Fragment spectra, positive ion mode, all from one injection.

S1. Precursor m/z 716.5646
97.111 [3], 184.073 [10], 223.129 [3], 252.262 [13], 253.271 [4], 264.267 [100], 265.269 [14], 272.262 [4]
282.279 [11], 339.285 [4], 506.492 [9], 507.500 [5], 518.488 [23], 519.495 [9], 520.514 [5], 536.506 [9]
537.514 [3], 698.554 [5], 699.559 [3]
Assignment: C40H77NO9, [M+H]+: HexCer 34:1;O3 or an isomer (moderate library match). Sum composition; the individual chains are not resolved. Class: hexosylceramide. RT 10.7 min.
Annotated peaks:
- m/z 264.267 C18H34N+
- m/z 282.279 C18H36NO+
- m/z 506.492 C33H64NO2+
- m/z 518.488 C34H64NO2+
- m/z 536.506 C34H66NO3+

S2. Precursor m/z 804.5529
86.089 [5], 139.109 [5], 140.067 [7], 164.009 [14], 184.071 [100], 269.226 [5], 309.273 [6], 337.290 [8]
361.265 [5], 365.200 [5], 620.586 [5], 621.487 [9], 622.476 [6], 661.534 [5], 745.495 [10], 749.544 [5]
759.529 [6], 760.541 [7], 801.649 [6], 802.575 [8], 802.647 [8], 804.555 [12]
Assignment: Lipid: PC 38:7 (C46H78NO8P, [M+H]+). RT 9.6 min.
Annotated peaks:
- m/z 164.009 C4H7NO4P+
- m/z 269.226 C20H29+
- m/z 337.290 C25H37+
- m/z 749.544 C44H78O7P+ (C2HNO lost)
- m/z 759.529 C45H76O7P+ (CH3NO lost)
- m/z 804.555 C46H79NO8P+ precursor

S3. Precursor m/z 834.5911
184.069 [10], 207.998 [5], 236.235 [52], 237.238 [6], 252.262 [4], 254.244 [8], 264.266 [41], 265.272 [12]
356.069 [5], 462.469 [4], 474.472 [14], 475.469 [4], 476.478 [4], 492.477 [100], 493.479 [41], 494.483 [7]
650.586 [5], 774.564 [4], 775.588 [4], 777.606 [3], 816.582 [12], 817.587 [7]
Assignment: C44H84NO13+; most likely C44H83NO13 as [M+H]+. No structure assigned. Confidence 0.98. RT 9.6 min.
Annotated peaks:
- m/z 236.235 C16H30N+
- m/z 264.266 C18H34N+
- m/z 492.477 C32H62NO2+
- m/z 774.564 C42H80NO11+ (C2H4O2 lost)
- m/z 816.582 C44H82NO12+ (H2O lost)

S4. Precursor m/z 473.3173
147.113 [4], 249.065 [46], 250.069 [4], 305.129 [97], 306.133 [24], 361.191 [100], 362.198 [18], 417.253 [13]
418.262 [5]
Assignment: C29H46O3P+; most likely C29H45O3P as [M+H]+. No structure assigned. Likely class: Benzene and substituted derivatives. Confidence 0.94. RT 9.8 min.
Annotated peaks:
- m/z 249.065 C13H14O3P+
- m/z 305.129 C17H22O3P+
- m/z 361.191 C21H30O3P+
- m/z 417.253 C25H38O3P+ (C4H8 lost)
Structure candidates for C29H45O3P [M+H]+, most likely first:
- CC(C)(C)c1ccc(OP(C)(=O)Oc2ccc(C(C)(C)C)cc2C(C)(C)C)c(C(C)(C)C)c1, p=25%
- bis(2,4-ditert-butylphenyl) methyl phosphite, COP(Oc1ccc(C(C)(C)C)cc1C(C)(C)C)Oc1ccc(C(C)(C)C)cc1C(C)(C)C, p=14%
- Cc1cc(C(C)(C)C)c(OP(O)Oc2ccc(C(C)(C)C)cc2C(C)(C)C)c(C(C)(C)C)c1, p=11%
- other, p=50%

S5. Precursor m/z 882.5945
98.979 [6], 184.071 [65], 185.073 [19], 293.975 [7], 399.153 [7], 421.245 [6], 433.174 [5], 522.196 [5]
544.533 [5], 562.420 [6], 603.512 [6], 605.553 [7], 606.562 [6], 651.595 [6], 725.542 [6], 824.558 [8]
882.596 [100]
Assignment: PC 44:10, C52H84NO8P, [M+H]+; phosphatidylcholine by its class-specific fragments. Sum composition; the individual chains are not resolved. RT 9.7 min.
Annotated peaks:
- m/z 605.553 C39H73O4+
- m/z 824.558 C49H79NO7P+ (C3H6O lost)
- m/z 882.596 C52H85NO8P+ precursor

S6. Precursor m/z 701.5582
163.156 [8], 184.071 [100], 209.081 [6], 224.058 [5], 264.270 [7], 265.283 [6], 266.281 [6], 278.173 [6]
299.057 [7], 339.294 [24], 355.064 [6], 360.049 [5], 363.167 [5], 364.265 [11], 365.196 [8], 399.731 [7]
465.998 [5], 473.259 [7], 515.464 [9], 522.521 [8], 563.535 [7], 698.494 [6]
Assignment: sphingomyelin; SM 34:2;O2; C39H77N2O6P; [M+H]+. RT 11.2 min.
Annotated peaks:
- m/z 264.270 C18H34N+
- m/z 266.281 C18H36N+
- m/z 278.173 C16H24NO3+
- m/z 522.521 C34H68NO2+

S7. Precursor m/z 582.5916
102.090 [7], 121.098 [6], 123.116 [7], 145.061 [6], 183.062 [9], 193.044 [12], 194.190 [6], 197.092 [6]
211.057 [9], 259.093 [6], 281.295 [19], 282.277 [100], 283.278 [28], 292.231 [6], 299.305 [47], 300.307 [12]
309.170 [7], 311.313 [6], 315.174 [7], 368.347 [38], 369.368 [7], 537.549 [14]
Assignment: The ion is C36H76N3O2+. This ion alone may not settle the call. Confidence 0.90. RT 10.2 min.
Annotated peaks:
- m/z 102.090 C5H12NO+
- m/z 121.098 C4H13N2O2+
- m/z 123.116 C9H15+
- m/z 194.190 C13H24N+
- m/z 281.295 C18H37N2+
- m/z 282.277 C18H36NO+
- m/z 299.305 C18H39N2O+

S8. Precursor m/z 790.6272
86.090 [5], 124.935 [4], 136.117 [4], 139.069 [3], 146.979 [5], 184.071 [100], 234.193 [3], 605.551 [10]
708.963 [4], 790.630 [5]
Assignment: The ion is C44H89NO8P+. Confidence 0.91. RT 11.6 min.
Annotated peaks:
- m/z 605.551 C39H73O4+
- m/z 790.630 C44H89NO8P+ precursor

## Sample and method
Sample origin: Homo sapiens
MS platform: maXis
Method: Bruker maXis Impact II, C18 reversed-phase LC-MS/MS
Clinical group: cystic fibrosis
Extract: ethyl acetate and methanol
Material: sputum
Data set: Longitudinal CF Sputum Samples
Tags: Cystic Fibrosis
